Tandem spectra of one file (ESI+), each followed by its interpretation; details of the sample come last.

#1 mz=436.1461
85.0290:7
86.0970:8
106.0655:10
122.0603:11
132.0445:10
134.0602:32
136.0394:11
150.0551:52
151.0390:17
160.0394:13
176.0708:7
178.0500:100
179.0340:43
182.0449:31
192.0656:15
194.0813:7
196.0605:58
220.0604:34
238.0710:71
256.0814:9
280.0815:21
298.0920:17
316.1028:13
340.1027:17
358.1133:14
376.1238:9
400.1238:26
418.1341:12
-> The ion is C17H26NO12+. Estimated probability 1.00. tR 2.8 min.
Peak assignments: m/z 418.1341 C17H24NO11+ (loss of H2O); m/z 400.1238 C17H22NO10+ (loss of 2 H2O); m/z 376.1238 C15H22NO10+ (loss of C2H4O2); m/z 358.1133 C15H20NO9+ (loss of C2H6O3); m/z 340.1027 C15H18NO8+ (loss of C2H8O4); m/z 316.1028 C13H18NO8+; m/z 298.0920 C13H16NO7+; m/z 256.0814 C11H14NO6+; m/z 238.0710 C11H12NO5+; m/z 220.0604 C11H10NO4+; m/z 196.0605 C9H10NO4+; m/z 194.0813 C10H12NO3+; m/z 192.0656 C10H10NO3+; m/z 182.0449 C8H8NO4+; m/z 179.0340 C9H7O4+; m/z 178.0500 C9H8NO3+; m/z 176.0708 C10H10NO2+; m/z 160.0394 C9H6NO2+; m/z 151.0390 C8H7O3+; m/z 150.0551 C8H8NO2+; m/z 136.0394 C7H6NO2+; m/z 134.0602 C8H8NO+; m/z 132.0445 C8H6NO+; m/z 122.0603 C7H8NO+; m/z 106.0655 C7H8N+; m/z 86.0970 C5H12N+; m/z 85.0290 C4H5O2+

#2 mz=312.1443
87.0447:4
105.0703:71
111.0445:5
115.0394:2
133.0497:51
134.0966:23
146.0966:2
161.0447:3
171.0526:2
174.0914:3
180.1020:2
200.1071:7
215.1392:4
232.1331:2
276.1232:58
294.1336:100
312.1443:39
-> Likely formula C15H21NO6 ([M+H]+, ion C15H22NO6+). Estimated probability 0.86. tR 2.8 min.
Peak assignments: m/z 312.1443 precursor; m/z 294.1336 C15H20NO5+ (loss of H2O); m/z 276.1232 C15H18NO4+ (loss of 2 H2O); m/z 200.1071 C13H14NO+; m/z 134.0966 C9H12N+; m/z 133.0497 C5H9O4+; m/z 111.0445 C6H7O2+; m/z 105.0703 C8H9+

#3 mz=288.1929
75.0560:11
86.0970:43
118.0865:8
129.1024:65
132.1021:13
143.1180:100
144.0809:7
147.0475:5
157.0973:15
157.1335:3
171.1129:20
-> Likely formula C13H25N3O4 ([M+H]+, ion C13H26N3O4+). Estimated probability 0.96. tR 2.8 min.
Peak assignments: m/z 171.1129 C8H15N2O2+; m/z 157.0973 C7H13N2O2+; m/z 144.0809 C10H10N+; m/z 143.1180 C7H15N2O+; m/z 132.1021 C6H14NO2+; m/z 129.1024 C6H13N2O+; m/z 118.0865 C5H12NO2+; m/z 86.0970 C5H12N+; m/z 75.0560 C2H7N2O+
Possible structures for C13H25N3O4 [M+H]+ (probability): Gly-Val-Leu, CC(C)CC(NC(=O)C(NC(=O)CN)C(C)C)C(=O)O, p=0.16; Gly-Leu-Val, CC(C)CC(NC(=O)CN)C(=O)NC(C(=O)O)C(C)C, p=0.11; Gly-Val-Ile, CCC(C)C(NC(=O)C(NC(=O)CN)C(C)C)C(=O)O, p=0.09; Gly-Ile-Val, CCC(C)C(NC(=O)CN)C(=O)NC(C(=O)O)C(C)C, p=0.07; other, p=0.57

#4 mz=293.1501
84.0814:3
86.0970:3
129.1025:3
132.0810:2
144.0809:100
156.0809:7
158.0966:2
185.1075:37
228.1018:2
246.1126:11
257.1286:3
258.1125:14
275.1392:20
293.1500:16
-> Likely formula C15H20N2O4 ([M+H]+, ion C15H21N2O4+). Estimated probability 0.80. tR 2.9 min.
Peak assignments: m/z 293.1500 precursor; m/z 275.1392 C15H19N2O3+ (loss of H2O); m/z 258.1125 C15H16NO3+ (loss of H2O + NH3); m/z 246.1126 C14H16NO3+ (loss of CH5NO); m/z 185.1075 C12H13N2+; m/z 156.0809 C11H10N+; m/z 144.0809 C10H10N+
Possible structures for C15H20N2O4 [M+H]+ (probability): 2-[2-(1H-indol-3-yl)ethylamino]oxane-3,4,5-triol, OC1COC(NCCc2c[nH]c3ccccc23)C(O)C1O, p=0.08; OCC(O)C(O)C(O)C1NCCc2c1[nH]c1ccccc21 (in silico), p=0.08; other, p=0.84

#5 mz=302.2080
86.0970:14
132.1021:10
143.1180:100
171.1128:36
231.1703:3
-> Likely formula C14H27N3O4 ([M+H]+, ion C14H28N3O4+). Estimated probability 0.98. tR 2.9 min.
Peak assignments: m/z 171.1128 C8H15N2O2+; m/z 143.1180 C7H15N2O+; m/z 132.1021 C6H14NO2+; m/z 86.0970 C5H12N+
Possible structures for C14H27N3O4 [M+H]+ (probability): Ala-Val-Leu, CC(C)CC(NC(=O)C(NC(=O)C(C)N)C(C)C)C(=O)O, p=0.09; Ala-Val-Ile, CCC(C)C(NC(=O)C(NC(=O)C(C)N)C(C)C)C(=O)O, p=0.06; other, p=0.85

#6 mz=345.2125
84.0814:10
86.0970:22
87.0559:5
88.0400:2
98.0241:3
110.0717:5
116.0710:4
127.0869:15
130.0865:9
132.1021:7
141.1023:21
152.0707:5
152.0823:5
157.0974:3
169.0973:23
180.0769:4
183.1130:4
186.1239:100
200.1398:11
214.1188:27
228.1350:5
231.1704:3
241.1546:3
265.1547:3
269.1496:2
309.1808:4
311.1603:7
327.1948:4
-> Likely formula C15H28N4O5 ([M+H]+, ion C15H29N4O5+). Estimated probability 0.98. tR 3.0 min.
Peak assignments: m/z 228.1350 C10H18N3O3+; m/z 214.1188 C9H16N3O3+; m/z 200.1398 C9H18N3O2+; m/z 186.1239 C8H16N3O2+; m/z 169.0973 C8H13N2O2+; m/z 152.0823 C7H10N3O+; m/z 152.0707 C8H10NO2+; m/z 141.1023 C7H13N2O+; m/z 132.1021 C6H14NO2+; m/z 130.0865 C6H12NO2+; m/z 127.0869 C6H11N2O+; m/z 110.0717 C5H8N3+; m/z 87.0559 C3H7N2O+; m/z 86.0970 C5H12N+; m/z 84.0814 C5H10N+

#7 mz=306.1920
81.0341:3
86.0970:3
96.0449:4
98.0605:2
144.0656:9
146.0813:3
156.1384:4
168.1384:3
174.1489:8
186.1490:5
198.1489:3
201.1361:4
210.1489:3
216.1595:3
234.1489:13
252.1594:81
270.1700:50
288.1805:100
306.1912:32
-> Likely formula C14H27NO6 ([M+H]+, ion C14H28NO6+). Estimated probability 0.90. tR 3.0 min.
Peak assignments: m/z 306.1912 precursor; m/z 288.1805 C14H26NO5+ (loss of H2O); m/z 270.1700 C14H24NO4+ (loss of 2 H2O); m/z 252.1594 C14H22NO3+ (loss of 3 H2O); m/z 234.1489 C14H20NO2+ (loss of H8O4); m/z 186.1490 C10H20NO2+; m/z 174.1489 C9H20NO2+; m/z 156.1384 C9H18NO+; m/z 144.0656 C6H10NO3+; m/z 96.0449 C5H6NO+

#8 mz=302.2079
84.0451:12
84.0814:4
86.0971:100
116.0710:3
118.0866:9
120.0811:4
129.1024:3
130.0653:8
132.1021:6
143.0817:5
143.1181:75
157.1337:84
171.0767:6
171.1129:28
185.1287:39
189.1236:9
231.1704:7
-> Likely formula C14H27N3O4 ([M+H]+, ion C14H28N3O4+). Estimated probability 0.98. tR 3.0 min.
Peak assignments: m/z 231.1704 C11H23N2O3+ (loss of C3H5NO); m/z 189.1236 C8H17N2O3+; m/z 185.1287 C9H17N2O2+; m/z 171.1129 C8H15N2O2+; m/z 171.0767 C7H11N2O3+; m/z 157.1337 C8H17N2O+; m/z 143.1181 C7H15N2O+; m/z 143.0817 C6H11N2O2+; m/z 132.1021 C6H14NO2+; m/z 130.0653 C9H8N+; m/z 120.0811 C8H10N+; m/z 118.0866 C5H12NO2+; m/z 86.0971 C5H12N+; m/z 84.0451 C4H6NO+
Possible structures for C14H27N3O4 [M+H]+ (probability): Ala-Val-Leu, CC(C)CC(NC(=O)C(NC(=O)C(C)N)C(C)C)C(=O)O, p=0.09; Ala-Val-Ile, CCC(C)C(NC(=O)C(NC(=O)C(C)N)C(C)C)C(=O)O, p=0.06; other, p=0.85

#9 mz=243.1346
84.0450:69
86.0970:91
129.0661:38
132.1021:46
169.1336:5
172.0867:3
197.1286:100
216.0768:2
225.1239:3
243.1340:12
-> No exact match. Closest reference: Pyroglutamylvaline, CC(C)C(NC(=O)C1CCC(=O)N1)C(=O)O ([M+H]+ 229.1183), shifted by +14.0157 (+CH2). That gives C11H18N2O4 ([M+H]+). Probably one more CH2 (methylated form or homolog); the site is not known. The formula is firmer than the structure. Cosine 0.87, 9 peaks. tR 3.1 min.
Peak assignments: m/z 243.1340 precursor; m/z 225.1239 C11H17N2O3+ (loss of H2O); m/z 197.1286 C10H17N2O2+ (loss of CH2O2); m/z 169.1336 C9H17N2O+ (loss of C2H2O3); m/z 132.1021 C6H14NO2+; m/z 129.0661 C5H9N2O2+; m/z 86.0970 C5H12N+; m/z 84.0450 C4H6NO+

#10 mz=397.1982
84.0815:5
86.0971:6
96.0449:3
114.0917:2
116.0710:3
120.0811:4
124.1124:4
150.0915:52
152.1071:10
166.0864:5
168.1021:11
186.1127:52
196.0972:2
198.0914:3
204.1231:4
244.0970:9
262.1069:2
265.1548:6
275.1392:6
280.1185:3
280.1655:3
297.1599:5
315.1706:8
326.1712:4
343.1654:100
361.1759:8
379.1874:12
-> Likely formula C19H28N2O7 ([M+H]+, ion C19H29N2O7+). Estimated probability 0.92. tR 3.1 min.
Peak assignments: m/z 379.1874 C19H27N2O6+ (loss of H2O); m/z 361.1759 C19H25N2O5+ (loss of 2 H2O); m/z 343.1654 C19H23N2O4+ (loss of 3 H2O); m/z 315.1706 C18H23N2O3+ (loss of CH6O4); m/z 297.1599 C18H21N2O2+; m/z 275.1392 C15H19N2O3+; m/z 265.1548 C14H21N2O3+; m/z 186.1127 C9H16NO3+; m/z 168.1021 C9H14NO2+; m/z 166.0864 C9H12NO2+; m/z 152.1071 C9H14NO+; m/z 150.0915 C9H12NO+; m/z 120.0811 C8H10N+; m/z 86.0971 C5H12N+; m/z 84.0815 C5H10N+

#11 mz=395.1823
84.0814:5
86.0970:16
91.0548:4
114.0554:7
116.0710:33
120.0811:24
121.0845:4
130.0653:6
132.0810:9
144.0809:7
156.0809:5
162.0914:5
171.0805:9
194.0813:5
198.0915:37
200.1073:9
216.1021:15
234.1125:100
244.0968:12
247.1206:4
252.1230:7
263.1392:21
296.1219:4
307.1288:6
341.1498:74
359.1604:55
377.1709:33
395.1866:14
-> Likely formula C19H26N2O7 ([M+H]+, ion C19H27N2O7+). Estimated probability 0.97. tR 3.1 min.
Peak assignments: m/z 395.1866 precursor; m/z 377.1709 C19H25N2O6+ (loss of H2O); m/z 359.1604 C19H23N2O5+ (loss of 2 H2O); m/z 341.1498 C19H21N2O4+ (loss of 3 H2O); m/z 307.1288 C15H19N2O5+ (loss of C4H8O2); m/z 263.1392 C14H19N2O3+; m/z 252.1230 C13H18NO4+; m/z 244.0968 C14H14NO3+; m/z 234.1125 C13H16NO3+; m/z 216.1021 C13H14NO2+; m/z 200.1073 C13H14NO+; m/z 198.0915 C13H12NO+; m/z 194.0813 C10H12NO3+; m/z 171.0805 C12H11O+; m/z 162.0914 C10H12NO+; m/z 156.0809 C11H10N+; m/z 144.0809 C10H10N+; m/z 132.0810 C9H10N+; m/z 130.0653 C9H8N+; m/z 120.0811 C8H10N+; m/z 116.0710 C5H10NO2+; m/z 114.0554 C5H8NO2+; m/z 91.0548 C7H7+; m/z 86.0970 C5H12N+; m/z 84.0814 C5H10N+

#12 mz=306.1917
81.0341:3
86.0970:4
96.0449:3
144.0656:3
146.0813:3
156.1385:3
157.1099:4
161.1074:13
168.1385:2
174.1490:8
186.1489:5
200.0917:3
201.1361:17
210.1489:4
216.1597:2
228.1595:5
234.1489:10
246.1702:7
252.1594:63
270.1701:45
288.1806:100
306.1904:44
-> Likely formula C14H27NO6 ([M+H]+, ion C14H28NO6+). Estimated probability 0.90. tR 3.1 min.
Peak assignments: m/z 306.1904 precursor; m/z 288.1806 C14H26NO5+ (loss of H2O); m/z 270.1701 C14H24NO4+ (loss of 2 H2O); m/z 252.1594 C14H22NO3+ (loss of 3 H2O); m/z 246.1702 C12H24NO4+ (loss of C2H4O2); m/z 234.1489 C14H20NO2+ (loss of H8O4); m/z 228.1595 C12H22NO3+ (loss of C2H6O3); m/z 210.1489 C12H20NO2+ (loss of C2H8O4); m/z 186.1489 C10H20NO2+; m/z 174.1490 C9H20NO2+; m/z 86.0970 C5H12N+

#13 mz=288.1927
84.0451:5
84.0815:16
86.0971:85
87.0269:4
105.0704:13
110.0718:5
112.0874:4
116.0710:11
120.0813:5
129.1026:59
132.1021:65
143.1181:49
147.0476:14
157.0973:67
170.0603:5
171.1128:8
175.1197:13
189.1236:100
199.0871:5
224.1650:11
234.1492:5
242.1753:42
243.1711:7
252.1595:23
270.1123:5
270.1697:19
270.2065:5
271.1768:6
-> Likely formula C13H25N3O4 ([M+H]+, ion C13H26N3O4+). Estimated probability 0.95. tR 3.2 min.
Peak assignments: m/z 243.1711 C12H23N2O3+ (loss of CH3NO); m/z 189.1236 C8H17N2O3+ (loss of C5H9NO); m/z 171.1128 C8H15N2O2+; m/z 157.0973 C7H13N2O2+; m/z 143.1181 C7H15N2O+; m/z 132.1021 C6H14NO2+; m/z 129.1026 C6H13N2O+; m/z 120.0813 C8H10N+; m/z 116.0710 C5H10NO2+; m/z 112.0874 C5H10N3+; m/z 110.0718 C5H8N3+; m/z 105.0704 C8H9+; m/z 86.0971 C5H12N+; m/z 84.0815 C5H10N+; m/z 84.0451 C4H6NO+
Possible structures for C13H25N3O4 [M+H]+ (probability): Val-Gly-Leu, CC(C)CC(NC(=O)CNC(=O)C(N)C(C)C)C(=O)O, p=0.22; Val-Gly-Ile, CCC(C)C(NC(=O)CNC(=O)C(N)C(C)C)C(=O)O, p=0.16; other, p=0.62

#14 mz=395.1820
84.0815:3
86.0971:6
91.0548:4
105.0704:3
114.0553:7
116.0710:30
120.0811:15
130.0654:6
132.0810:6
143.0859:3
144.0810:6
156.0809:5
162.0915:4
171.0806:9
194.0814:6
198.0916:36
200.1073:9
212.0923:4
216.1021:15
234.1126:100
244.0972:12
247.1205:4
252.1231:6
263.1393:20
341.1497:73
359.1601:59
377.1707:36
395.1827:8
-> Likely formula C19H26N2O7 ([M+H]+, ion C19H27N2O7+). Class: Carboxylic acids and derivatives. Estimated probability 0.97. tR 3.2 min.
Peak assignments: m/z 395.1827 precursor; m/z 377.1707 C19H25N2O6+ (loss of H2O); m/z 359.1601 C19H23N2O5+ (loss of 2 H2O); m/z 341.1497 C19H21N2O4+ (loss of 3 H2O); m/z 263.1393 C14H19N2O3+; m/z 252.1231 C13H18NO4+; m/z 244.0972 C14H14NO3+; m/z 234.1126 C13H16NO3+; m/z 216.1021 C13H14NO2+; m/z 200.1073 C13H14NO+; m/z 198.0916 C13H12NO+; m/z 194.0814 C10H12NO3+; m/z 171.0806 C12H11O+; m/z 156.0809 C11H10N+; m/z 144.0810 C10H10N+; m/z 132.0810 C9H10N+; m/z 130.0654 C9H8N+; m/z 120.0811 C8H10N+; m/z 116.0710 C5H10NO2+; m/z 114.0553 C5H8NO2+; m/z 91.0548 C7H7+; m/z 86.0971 C5H12N+

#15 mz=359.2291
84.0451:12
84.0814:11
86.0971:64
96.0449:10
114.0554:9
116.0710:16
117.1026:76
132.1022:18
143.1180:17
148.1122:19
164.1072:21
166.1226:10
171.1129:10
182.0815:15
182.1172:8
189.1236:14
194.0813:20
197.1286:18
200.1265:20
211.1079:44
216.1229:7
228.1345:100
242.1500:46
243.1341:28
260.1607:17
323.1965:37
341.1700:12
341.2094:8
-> Likely formula C16H30N4O5 ([M+H]+, ion C16H31N4O5+). Estimated probability 0.99. tR 3.2 min.
Peak assignments: m/z 260.1607 C11H22N3O4+ (loss of C5H9NO); m/z 243.1341 C11H19N2O4+; m/z 242.1500 C11H20N3O3+; m/z 228.1345 C10H18N3O3+; m/z 216.1229 C10H18NO4+; m/z 211.1079 C10H15N2O3+; m/z 197.1286 C10H17N2O2+; m/z 194.0813 C10H12NO3+; m/z 189.1236 C8H17N2O3+; m/z 182.1172 C10H16NO2+; m/z 182.0815 C9H12NO3+; m/z 171.1129 C8H15N2O2+; m/z 166.1226 C10H16NO+; m/z 164.1072 C10H14NO+; m/z 148.1122 C10H14N+; m/z 143.1180 C7H15N2O+; m/z 132.1022 C6H14NO2+; m/z 117.1026 C5H13N2O+; m/z 116.0710 C5H10NO2+; m/z 114.0554 C5H8NO2+; m/z 96.0449 C5H6NO+; m/z 86.0971 C5H12N+; m/z 84.0814 C5H10N+; m/z 84.0451 C4H6NO+
Possible structures for C16H30N4O5 [M+H]+ (probability): Val-Gln-Ile, CCC(C)C(NC(=O)C(CCC(N)=O)NC(=O)C(N)C(C)C)C(=O)O, p=0.09; Val-Gln-Leu, CC(C)CC(NC(=O)C(CCC(N)=O)NC(=O)C(N)C(C)C)C(=O)O, p=0.07; other, p=0.84

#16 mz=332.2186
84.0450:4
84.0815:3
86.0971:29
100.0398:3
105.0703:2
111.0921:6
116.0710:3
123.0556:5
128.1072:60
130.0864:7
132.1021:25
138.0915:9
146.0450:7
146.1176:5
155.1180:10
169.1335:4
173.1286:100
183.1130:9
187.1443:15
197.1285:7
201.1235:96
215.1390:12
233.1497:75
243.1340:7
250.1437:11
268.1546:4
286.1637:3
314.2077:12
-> Likely formula C15H29N3O5 ([M+H]+, ion C15H30N3O5+). Estimated probability 0.99. tR 3.3 min.
Peak assignments: m/z 314.2077 C15H28N3O4+ (loss of H2O); m/z 250.1437 C14H20NO3+ (loss of CH10N2O2); m/z 243.1340 C11H19N2O4+ (loss of C4H11NO); m/z 233.1497 C10H21N2O4+ (loss of C5H9NO); m/z 215.1390 C10H19N2O3+; m/z 201.1235 C9H17N2O3+; m/z 197.1285 C10H17N2O2+; m/z 187.1443 C9H19N2O2+; m/z 183.1130 C9H15N2O2+; m/z 173.1286 C8H17N2O2+; m/z 155.1180 C8H15N2O+; m/z 146.1176 C7H16NO2+; m/z 146.0450 C5H8NO4+; m/z 138.0915 C8H12NO+; m/z 132.1021 C6H14NO2+; m/z 130.0864 C6H12NO2+; m/z 128.1072 C7H14NO+; m/z 123.0556 C6H7N2O+; m/z 111.0921 C6H11N2+; m/z 86.0971 C5H12N+; m/z 84.0450 C4H6NO+
Possible structures for C15H29N3O5 [M+H]+ (probability): Val-Thr-Ile, CCC(C)C(NC(=O)C(NC(=O)C(N)C(C)C)C(C)O)C(=O)O, p=0.08; Val-Thr-Leu, CC(C)CC(NC(=O)C(NC(=O)C(N)C(C)C)C(C)O)C(=O)O, p=0.06; other, p=0.86

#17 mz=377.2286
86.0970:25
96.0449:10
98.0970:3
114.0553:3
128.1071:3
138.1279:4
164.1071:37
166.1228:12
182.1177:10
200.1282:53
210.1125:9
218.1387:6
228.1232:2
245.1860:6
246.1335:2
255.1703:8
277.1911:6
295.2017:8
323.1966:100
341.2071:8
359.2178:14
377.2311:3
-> Likely formula C17H32N2O7 ([M+H]+, ion C17H33N2O7+). Estimated probability 0.88. tR 3.3 min.
Peak assignments: m/z 377.2311 precursor; m/z 359.2178 C17H31N2O6+ (loss of H2O); m/z 341.2071 C17H29N2O5+ (loss of 2 H2O); m/z 323.1966 C17H27N2O4+ (loss of 3 H2O); m/z 295.2017 C16H27N2O3+ (loss of CH6O4); m/z 277.1911 C16H25N2O2+; m/z 255.1703 C13H23N2O3+; m/z 245.1860 C12H25N2O3+; m/z 218.1387 C10H20NO4+; m/z 200.1282 C10H18NO3+; m/z 182.1177 C10H16NO2+; m/z 166.1228 C10H16NO+; m/z 164.1071 C10H14NO+; m/z 96.0449 C5H6NO+; m/z 86.0970 C5H12N+

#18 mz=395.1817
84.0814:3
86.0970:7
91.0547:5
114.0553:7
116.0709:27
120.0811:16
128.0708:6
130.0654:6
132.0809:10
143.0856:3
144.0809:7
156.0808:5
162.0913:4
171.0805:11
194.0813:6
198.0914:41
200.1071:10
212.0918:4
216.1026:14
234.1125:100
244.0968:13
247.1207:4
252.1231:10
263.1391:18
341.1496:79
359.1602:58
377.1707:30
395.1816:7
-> Likely formula C19H26N2O7 ([M+H]+, ion C19H27N2O7+). Class: Carboxylic acids and derivatives. Estimated probability 0.97. tR 3.3 min.
Peak assignments: m/z 395.1816 precursor; m/z 377.1707 C19H25N2O6+ (loss of H2O); m/z 359.1602 C19H23N2O5+ (loss of 2 H2O); m/z 341.1496 C19H21N2O4+ (loss of 3 H2O); m/z 263.1391 C14H19N2O3+; m/z 252.1231 C13H18NO4+; m/z 244.0968 C14H14NO3+; m/z 234.1125 C13H16NO3+; m/z 216.1026 C13H14NO2+; m/z 212.0918 C10H14NO4+; m/z 200.1071 C13H14NO+; m/z 198.0914 C13H12NO+; m/z 194.0813 C10H12NO3+; m/z 171.0805 C12H11O+; m/z 162.0913 C10H12NO+; m/z 156.0808 C11H10N+; m/z 144.0809 C10H10N+; m/z 132.0809 C9H10N+; m/z 130.0654 C9H8N+; m/z 128.0708 C6H10NO2+; m/z 120.0811 C8H10N+; m/z 116.0709 C5H10NO2+; m/z 114.0553 C5H8NO2+; m/z 91.0547 C7H7+; m/z 86.0970 C5H12N+

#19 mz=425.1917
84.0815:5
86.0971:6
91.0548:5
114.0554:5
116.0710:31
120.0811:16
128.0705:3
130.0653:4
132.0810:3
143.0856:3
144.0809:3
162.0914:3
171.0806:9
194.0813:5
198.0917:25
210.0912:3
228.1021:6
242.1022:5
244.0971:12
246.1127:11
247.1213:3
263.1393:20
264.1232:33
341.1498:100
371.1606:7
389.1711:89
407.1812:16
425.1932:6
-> Likely formula C20H28N2O8 ([M+H]+, ion C20H29N2O8+). Estimated probability 0.96. tR 3.3 min.
Peak assignments: m/z 425.1932 precursor; m/z 407.1812 C20H27N2O7+ (loss of H2O); m/z 389.1711 C20H25N2O6+ (loss of 2 H2O); m/z 371.1606 C20H23N2O5+ (loss of 3 H2O); m/z 341.1498 C19H21N2O4+ (loss of CH8O4); m/z 264.1232 C14H18NO4+; m/z 263.1393 C14H19N2O3+; m/z 246.1127 C14H16NO3+; m/z 244.0971 C14H14NO3+; m/z 242.1022 C11H16NO5+; m/z 228.1021 C14H14NO2+; m/z 198.0917 C13H12NO+; m/z 194.0813 C10H12NO3+; m/z 171.0806 C12H11O+; m/z 120.0811 C8H10N+; m/z 116.0710 C5H10NO2+; m/z 114.0554 C5H8NO2+; m/z 91.0548 C7H7+; m/z 86.0971 C5H12N+; m/z 84.0815 C5H10N+
Possible structures for C20H28N2O8 [M+H]+ (probability): O=C(CNC(Cc1ccccc1)C(=O)N1CCCC1C(=O)O)C(O)C(O)C(O)CO (in silico), p=0.13; O=C(O)C1CCCN1C(=O)C(Cc1ccccc1)NCC1(O)OC(CO)C(O)C1O (in silico), p=0.04; other, p=0.83

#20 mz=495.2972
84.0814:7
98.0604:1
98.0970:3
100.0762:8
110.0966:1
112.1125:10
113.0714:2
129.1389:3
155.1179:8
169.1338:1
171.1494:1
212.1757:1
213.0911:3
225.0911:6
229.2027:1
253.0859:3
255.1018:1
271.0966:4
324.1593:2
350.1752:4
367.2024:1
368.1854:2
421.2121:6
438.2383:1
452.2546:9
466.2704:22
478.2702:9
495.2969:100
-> Likely formula C28H38N4O4 ([M+H]+, ion C28H39N4O4+). Estimated probability 0.99. tR 3.4 min.
Peak assignments: m/z 495.2969 precursor; m/z 478.2702 C28H36N3O4+ (loss of NH3); m/z 466.2704 C27H36N3O4+ (loss of CH3N); m/z 452.2546 C26H34N3O4+ (loss of C2H5N); m/z 438.2383 C25H32N3O4+ (loss of C3H7N); m/z 421.2121 C25H29N2O4+ (loss of C3H10N2); m/z 368.1854 C22H26NO4+; m/z 367.2024 C22H27N2O3+; m/z 350.1752 C22H24NO3+; m/z 324.1593 C20H22NO3+; m/z 271.0966 C16H15O4+; m/z 255.1018 C16H15O3+; m/z 253.0859 C16H13O3+; m/z 229.2027 C11H25N4O+; m/z 225.0911 C15H13O2+; m/z 213.0911 C14H13O2+; m/z 212.1757 C11H22N3O+; m/z 171.1494 C9H19N2O+; m/z 169.1338 C9H17N2O+; m/z 155.1179 C8H15N2O+; m/z 129.1389 C7H17N2+; m/z 113.0714 C5H9N2O+; m/z 112.1125 C7H14N+; m/z 110.0966 C7H12N+; m/z 100.0762 C5H10NO+; m/z 98.0970 C6H12N+; m/z 84.0814 C5H10N+
Possible structures for C28H38N4O4 [M+H]+ (probability): O=C1CC2NCCCNCCCCN(CCCN1)C(=O)CCc1ccc(O)c(c1)Oc1ccc2cc1 (in silico), p=0.18; other, p=0.82

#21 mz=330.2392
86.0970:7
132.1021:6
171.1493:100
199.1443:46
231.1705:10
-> Likely formula C16H31N3O4 ([M+H]+, ion C16H32N3O4+). Estimated probability 1.00. tR 3.4 min.
Peak assignments: m/z 231.1705 C11H23N2O3+ (loss of C5H9NO); m/z 199.1443 C10H19N2O2+; m/z 171.1493 C9H19N2O+; m/z 132.1021 C6H14NO2+; m/z 86.0970 C5H12N+
Possible structures for C16H31N3O4 [M+H]+ (probability): Val-Val-Ile, CCC(C)C(NC(=O)C(NC(=O)C(N)C(C)C)C(C)C)C(=O)O, p=0.25; Val-Val-Leu, CC(C)CC(NC(=O)C(NC(=O)C(N)C(C)C)C(C)C)C(=O)O, p=0.16; other, p=0.59

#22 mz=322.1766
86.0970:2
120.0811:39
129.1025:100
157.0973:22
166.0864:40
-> Likely formula C16H23N3O4 ([M+H]+, ion C16H24N3O4+). Estimated probability 1.00. tR 3.5 min.
Peak assignments: m/z 166.0864 C9H12NO2+; m/z 157.0973 C7H13N2O2+; m/z 129.1025 C6H13N2O+; m/z 120.0811 C8H10N+

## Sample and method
Source: Mus musculus
MS platform: Q Exactive
Preparation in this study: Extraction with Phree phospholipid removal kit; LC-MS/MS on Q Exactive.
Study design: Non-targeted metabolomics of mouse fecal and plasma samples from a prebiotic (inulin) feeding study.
Extract: Phree phospholipid removal kit
Material: feces
Treatment: inulin prebiotic
Project: Plasma and Fecal Samples
